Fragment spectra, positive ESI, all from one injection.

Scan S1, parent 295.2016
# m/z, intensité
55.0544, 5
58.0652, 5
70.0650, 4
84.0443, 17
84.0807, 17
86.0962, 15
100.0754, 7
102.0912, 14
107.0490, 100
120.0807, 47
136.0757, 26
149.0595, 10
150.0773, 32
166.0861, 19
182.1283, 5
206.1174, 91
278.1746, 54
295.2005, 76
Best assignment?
The ion is C16H27N2O3+. (p = 0.99). It comes off at 3.3 min.
Peaks: 55.0544 C4H7+ | 58.0652 C3H8N+ | 70.0650 C4H8N+ | 84.0443 C4H6NO+ | 84.0807 C5H10N+ | 86.0962 C5H12N+ | 100.0754 C5H10NO+ | 102.0912 C5H12NO+ | 107.0490 C7H7O+ | 120.0807 C8H10N+ | 136.0757 C8H10NO+ | 149.0595 C9H9O2+ | 166.0861 C9H12NO2+ | 206.1174 C12H16NO2+ loss of C4H11NO | 278.1746 C16H24NO3+ loss of NH3 | 295.2005 C16H27N2O3+ precursor

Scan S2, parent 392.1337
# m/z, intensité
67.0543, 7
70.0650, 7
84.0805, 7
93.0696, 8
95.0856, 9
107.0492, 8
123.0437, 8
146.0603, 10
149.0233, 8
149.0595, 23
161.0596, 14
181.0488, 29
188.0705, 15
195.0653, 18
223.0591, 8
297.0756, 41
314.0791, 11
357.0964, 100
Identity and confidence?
The ion is C19H22NO8+. (p = 0.96). It comes off at 4.4 min.
Peaks: 67.0543 C5H7+ | 93.0696 C7H9+ | 95.0856 C7H11+ | 107.0492 C7H7O+ | 123.0437 C7H7O2+ | 149.0233 C8H5O3+ | 149.0595 C9H9O2+ | 161.0596 C10H9O2+ | 181.0488 C9H9O4+ | 188.0705 C11H10NO2+ | 195.0653 C10H11O4+ | 223.0591 C11H11O5+ | 297.0756 C17H13O5+ loss of C2H9NO3 | 314.0791 C17H14O6+• | 357.0964 C19H17O7+ loss of H2O + NH3

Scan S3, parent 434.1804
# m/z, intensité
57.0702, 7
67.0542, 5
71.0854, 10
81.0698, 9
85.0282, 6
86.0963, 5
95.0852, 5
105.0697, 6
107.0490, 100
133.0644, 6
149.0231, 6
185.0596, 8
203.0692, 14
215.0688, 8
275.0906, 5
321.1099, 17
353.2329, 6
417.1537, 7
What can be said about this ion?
Likely formula C22H24O8 ([M+NH4]+, ion C22H28NO8+). (p = 0.93). It comes off at 4.7 min.
Peaks: 57.0702 C4H9+ | 67.0542 C5H7+ | 71.0854 C5H11+ | 81.0698 C6H9+ | 85.0282 C4H5O2+ | 95.0852 C7H11+ | 105.0697 C8H9+ | 107.0490 C7H7O+ | 133.0644 C9H9O+ | 149.0231 C8H5O3+ | 185.0596 C12H9O2+ | 203.0692 C12H11O3+ | 275.0906 C15H15O5+ | 417.1537 C22H25O8+ loss of NH3

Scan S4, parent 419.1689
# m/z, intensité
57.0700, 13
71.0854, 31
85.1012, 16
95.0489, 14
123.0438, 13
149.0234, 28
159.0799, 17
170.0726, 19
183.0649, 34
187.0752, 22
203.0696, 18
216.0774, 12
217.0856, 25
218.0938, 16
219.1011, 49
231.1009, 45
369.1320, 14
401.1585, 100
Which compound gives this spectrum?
Likely formula C22H26O8 ([M+H]+, ion C22H27O8+). (p = 0.84). It comes off at 4.8 min.
Chance of each structure for C22H26O8 [M+H]+: 17% syringaresinol, COc1cc(C2OCC3C(c4cc(OC)c(O)c(OC)c4)OCC23)cc(OC)c1O | 9% COc1cc2c(c(OC)c1O)C1c3c(cc(OC)c(O)c3OC)OCC(C2)C1CO | 7% COc1cc2c(c(OC)c1O)OCC1Cc3cc(OC)c(O)c(OC)c3C2C1CO | 67% not listed
Peaks: 57.0700 C4H9+ | 71.0854 C5H11+ | 85.1012 C6H13+ | 95.0489 C6H7O+ | 123.0438 C7H7O2+ | 149.0234 C8H5O3+ | 159.0799 C11H11O+ | 170.0726 C12H10O+• | 183.0649 C9H11O4+ | 187.0752 C12H11O2+ | 203.0696 C12H11O3+ | 216.0774 C13H12O3+• | 217.0856 C13H13O3+ | 218.0938 C13H14O3+• | 219.1011 C13H15O3+ | 231.1009 C14H15O3+ | 369.1320 C21H21O6+ loss of CH6O2 | 401.1585 C22H25O7+ loss of H2O

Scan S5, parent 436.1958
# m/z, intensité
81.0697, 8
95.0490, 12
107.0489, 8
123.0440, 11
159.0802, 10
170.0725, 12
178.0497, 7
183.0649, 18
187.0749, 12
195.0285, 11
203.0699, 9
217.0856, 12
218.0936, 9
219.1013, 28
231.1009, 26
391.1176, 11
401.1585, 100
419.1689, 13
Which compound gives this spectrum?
Likely formula C22H26O8 ([M+NH4]+, ion C22H30NO8+). (p = 0.97). It comes off at 4.8 min.
Peaks: 81.0697 C6H9+ | 95.0490 C6H7O+ | 107.0489 C7H7O+ | 123.0440 C7H7O2+ | 159.0802 C11H11O+ | 170.0725 C12H10O+• | 178.0497 C9H8NO3+ | 183.0649 C9H11O4+ | 187.0749 C12H11O2+ | 195.0285 C9H7O5+ | 203.0699 C12H11O3+ | 217.0856 C13H13O3+ | 219.1013 C13H15O3+ | 231.1009 C14H15O3+ | 401.1585 C22H25O7+ loss of H2O + NH3 | 419.1689 C22H27O8+ loss of NH3

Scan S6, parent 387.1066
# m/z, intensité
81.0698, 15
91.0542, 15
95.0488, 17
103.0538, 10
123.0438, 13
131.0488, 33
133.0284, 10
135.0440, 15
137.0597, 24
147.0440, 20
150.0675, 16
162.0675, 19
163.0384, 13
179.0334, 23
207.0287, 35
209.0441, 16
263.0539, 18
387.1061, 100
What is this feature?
Best formula C20H18O8 as [M+H]+; not identified further. It comes off at 4.9 min.
Peaks: 81.0698 C6H9+ | 91.0542 C7H7+ | 95.0488 C6H7O+ | 103.0538 C8H7+ | 123.0438 C7H7O2+ | 131.0488 C9H7O+ | 133.0284 C8H5O2+ | 135.0440 C8H7O2+ | 137.0597 C8H9O2+ | 147.0440 C9H7O2+ | 150.0675 C9H10O2+• | 162.0675 C10H10O2+• | 163.0384 C9H7O3+ | 179.0334 C9H7O4+ | 207.0287 C10H7O5+ | 209.0441 C10H9O5+ | 263.0539 C13H11O6+ | 387.1061 C20H19O8+ precursor

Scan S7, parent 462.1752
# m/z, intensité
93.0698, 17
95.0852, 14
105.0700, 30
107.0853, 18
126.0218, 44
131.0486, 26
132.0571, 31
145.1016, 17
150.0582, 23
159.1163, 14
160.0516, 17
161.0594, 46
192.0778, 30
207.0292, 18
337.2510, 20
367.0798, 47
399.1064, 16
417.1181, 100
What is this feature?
Likely formula C23H24O9 ([M+NH4]+, ion C23H28NO9+). (p = 0.91). It comes off at 4.9 min.
Peaks: 93.0698 C7H9+ | 95.0852 C7H11+ | 105.0700 C8H9+ | 107.0853 C8H11+ | 131.0486 C9H7O+ | 132.0571 C9H8O+• | 145.1016 C11H13+ | 159.1163 C12H15+ | 160.0516 C10H8O2+• | 161.0594 C10H9O2+ | 192.0778 C11H12O3+• | 207.0292 C10H7O5+ | 367.0798 C20H15O7+ loss of C3H13NO2 | 399.1064 C21H19O8+ loss of C2H9NO | 417.1181 C21H21O9+ loss of C2H7N

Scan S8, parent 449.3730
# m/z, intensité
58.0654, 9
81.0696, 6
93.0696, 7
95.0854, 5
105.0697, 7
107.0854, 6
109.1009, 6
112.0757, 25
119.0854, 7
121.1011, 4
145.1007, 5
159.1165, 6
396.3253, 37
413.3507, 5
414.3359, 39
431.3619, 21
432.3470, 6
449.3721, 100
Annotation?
Likely formula C27H48N2O3 ([M+H]+, ion C27H49N2O3+). (p = 0.96). It comes off at 5.5 min.
Chance of each structure for C27H48N2O3 [M+H]+: 8% CC(CCC(=O)NCCCN)C1CCC2C3CCC4CC(O)CCC4(C)C3CC(O)C12C (in silico) | 6% CC(CCC(=O)NCCCN)C1CCC2C3C(O)CC4CCCCC4(C)C3CC(O)C12C (in silico) | 86% not listed
Peaks: 58.0654 C3H8N+ | 81.0696 C6H9+ | 93.0696 C7H9+ | 95.0854 C7H11+ | 105.0697 C8H9+ | 107.0854 C8H11+ | 109.1009 C8H13+ | 112.0757 C6H10NO+ | 119.0854 C9H11+ | 121.1011 C9H13+ | 145.1007 C11H13+ | 159.1165 C12H15+ | 396.3253 C27H42NO+ loss of 2 H2O + NH3 | 413.3507 C27H45N2O+ loss of 2 H2O | 414.3359 C27H44NO2+ loss of H2O + NH3 | 431.3619 C27H47N2O2+ loss of H2O | 432.3470 C27H46NO3+ loss of NH3 | 449.3721 C27H49N2O3+ precursor

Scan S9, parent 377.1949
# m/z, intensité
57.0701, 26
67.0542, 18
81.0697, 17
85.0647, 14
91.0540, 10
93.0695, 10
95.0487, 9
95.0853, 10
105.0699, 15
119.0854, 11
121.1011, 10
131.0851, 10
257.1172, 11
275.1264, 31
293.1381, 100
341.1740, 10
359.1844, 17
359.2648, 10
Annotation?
The ion is C21H29O6+. (p = 0.99). It comes off at 5.8 min.
Peaks: 57.0701 C4H9+ | 67.0542 C5H7+ | 81.0697 C6H9+ | 85.0647 C5H9O+ | 91.0540 C7H7+ | 93.0695 C7H9+ | 95.0487 C6H7O+ | 95.0853 C7H11+ | 105.0699 C8H9+ | 119.0854 C9H11+ | 121.1011 C9H13+ | 131.0851 C10H11+ | 257.1172 C16H17O3+ | 275.1264 C16H19O4+ | 293.1381 C16H21O5+ loss of C5H8O | 341.1740 C21H25O4+ loss of 2 H2O | 359.1844 C21H27O5+ loss of H2O

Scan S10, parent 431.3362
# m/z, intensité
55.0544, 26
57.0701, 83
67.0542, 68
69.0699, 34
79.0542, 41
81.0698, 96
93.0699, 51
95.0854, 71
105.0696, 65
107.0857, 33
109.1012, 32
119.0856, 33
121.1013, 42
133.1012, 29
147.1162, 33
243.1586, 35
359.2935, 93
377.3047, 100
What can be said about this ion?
Likely formula C24H46O6 ([M+H]+, ion C24H47O6+). (p = 0.96). It comes off at 6.3 min.
Peaks: 55.0544 C4H7+ | 57.0701 C4H9+ | 67.0542 C5H7+ | 69.0699 C5H9+ | 79.0542 C6H7+ | 81.0698 C6H9+ | 93.0699 C7H9+ | 95.0854 C7H11+ | 105.0696 C8H9+ | 107.0857 C8H11+ | 109.1012 C8H13+ | 119.0856 C9H11+ | 121.1013 C9H13+ | 133.1012 C10H13+ | 147.1162 C11H15+ | 243.1586 C13H23O4+ | 359.2935 C24H39O2+ loss of H8O4 | 377.3047 C24H41O3+ loss of 3 H2O

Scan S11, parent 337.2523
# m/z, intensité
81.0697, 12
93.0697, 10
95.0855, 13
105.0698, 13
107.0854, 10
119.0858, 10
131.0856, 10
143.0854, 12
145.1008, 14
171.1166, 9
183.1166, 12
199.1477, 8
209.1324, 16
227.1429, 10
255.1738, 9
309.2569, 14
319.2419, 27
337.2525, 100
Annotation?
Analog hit: 7-hydroxy-10-(hydroxymethyl)-4,8,11,15-tetramethylbicyclo[11.2.0]pentadeca-4,8,14-trien-6-one | CC1=CC(=O)C(O)C(C)=CC(CO)C(C)CC2C=C(C)C2CC1 | [M+H-2H2O]+ | delta +54.0470 | +C4H6. 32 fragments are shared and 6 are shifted. Ion formula C24H33O+. Treat the relationship as a lead only. It comes off at 6.5 min.
Peaks: 81.0697 C6H9+ | 93.0697 C7H9+ | 95.0855 C7H11+ | 105.0698 C8H9+ | 107.0854 C8H11+ | 119.0858 C9H11+ | 131.0856 C10H11+ | 145.1008 C11H13+ | 171.1166 C13H15+ | 183.1166 C14H15+ | 199.1477 C15H19+ | 209.1324 C16H17+ | 227.1429 C16H19O+ | 255.1738 C18H23O+ loss of C6H10 | 309.2569 C23H33+ loss of CO | 319.2419 C24H31+ loss of H2O | 337.2525 C24H33O+ precursor

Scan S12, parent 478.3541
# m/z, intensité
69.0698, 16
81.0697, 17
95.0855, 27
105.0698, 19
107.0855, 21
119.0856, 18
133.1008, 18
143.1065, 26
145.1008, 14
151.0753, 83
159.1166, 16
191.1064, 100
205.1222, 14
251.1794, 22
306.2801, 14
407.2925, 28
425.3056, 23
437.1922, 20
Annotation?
Likely formula C28H44O5 ([M+NH4]+, ion C28H48NO5+). Likely class: Prenol lipids. (p = 0.93). It comes off at 6.6 min.
Peaks: 69.0698 C5H9+ | 81.0697 C6H9+ | 95.0855 C7H11+ | 105.0698 C8H9+ | 107.0855 C8H11+ | 119.0856 C9H11+ | 133.1008 C10H13+ | 143.1065 C8H15O2+ | 145.1008 C11H13+ | 151.0753 C9H11O2+ | 159.1166 C12H15+ | 191.1064 C12H15O2+ | 205.1222 C13H17O2+ | 251.1794 C19H23+ | 306.2801 C20H36NO+ | 407.2925 C28H39O2+ loss of H9NO3 | 425.3056 C28H41O3+ loss of 2 H2O + NH3

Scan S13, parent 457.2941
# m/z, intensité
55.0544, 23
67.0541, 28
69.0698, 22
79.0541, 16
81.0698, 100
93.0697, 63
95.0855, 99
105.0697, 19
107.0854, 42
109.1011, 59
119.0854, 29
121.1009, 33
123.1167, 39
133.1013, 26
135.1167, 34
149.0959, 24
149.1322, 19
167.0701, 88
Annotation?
Ion formula probably C28H41O5+. (p = 0.78). It comes off at 7.8 min.
Peaks: 55.0544 C4H7+ | 67.0541 C5H7+ | 69.0698 C5H9+ | 79.0541 C6H7+ | 81.0698 C6H9+ | 93.0697 C7H9+ | 95.0855 C7H11+ | 105.0697 C8H9+ | 107.0854 C8H11+ | 109.1011 C8H13+ | 119.0854 C9H11+ | 121.1009 C9H13+ | 123.1167 C9H15+ | 133.1013 C10H13+ | 135.1167 C10H15+ | 149.0959 C10H13O+ | 149.1322 C11H17+ | 167.0701 C9H11O3+

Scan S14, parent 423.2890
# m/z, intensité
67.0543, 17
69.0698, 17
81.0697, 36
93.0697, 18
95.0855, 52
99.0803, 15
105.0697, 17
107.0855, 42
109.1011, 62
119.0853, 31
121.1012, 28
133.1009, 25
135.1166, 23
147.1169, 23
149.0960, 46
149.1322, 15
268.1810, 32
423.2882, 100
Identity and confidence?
The ion is C28H39O3+. (p = 0.98). It comes off at 7.8 min.
Peaks: 67.0543 C5H7+ | 69.0698 C5H9+ | 81.0697 C6H9+ | 93.0697 C7H9+ | 95.0855 C7H11+ | 99.0803 C6H11O+ | 105.0697 C8H9+ | 107.0855 C8H11+ | 109.1011 C8H13+ | 119.0853 C9H11+ | 121.1012 C9H13+ | 133.1009 C10H13+ | 135.1166 C10H15+ | 147.1169 C11H15+ | 149.0960 C10H13O+ | 149.1322 C11H17+ | 268.1810 C19H24O+• | 423.2882 C28H39O3+ precursor

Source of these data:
Sample origin: Mus musculus
Instrument: Q Exactive
Preparation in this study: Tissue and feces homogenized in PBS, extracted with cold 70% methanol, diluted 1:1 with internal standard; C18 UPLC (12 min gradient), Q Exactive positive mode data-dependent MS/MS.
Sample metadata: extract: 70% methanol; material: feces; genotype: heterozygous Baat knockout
Title: BAAT knockout mouse metabolome
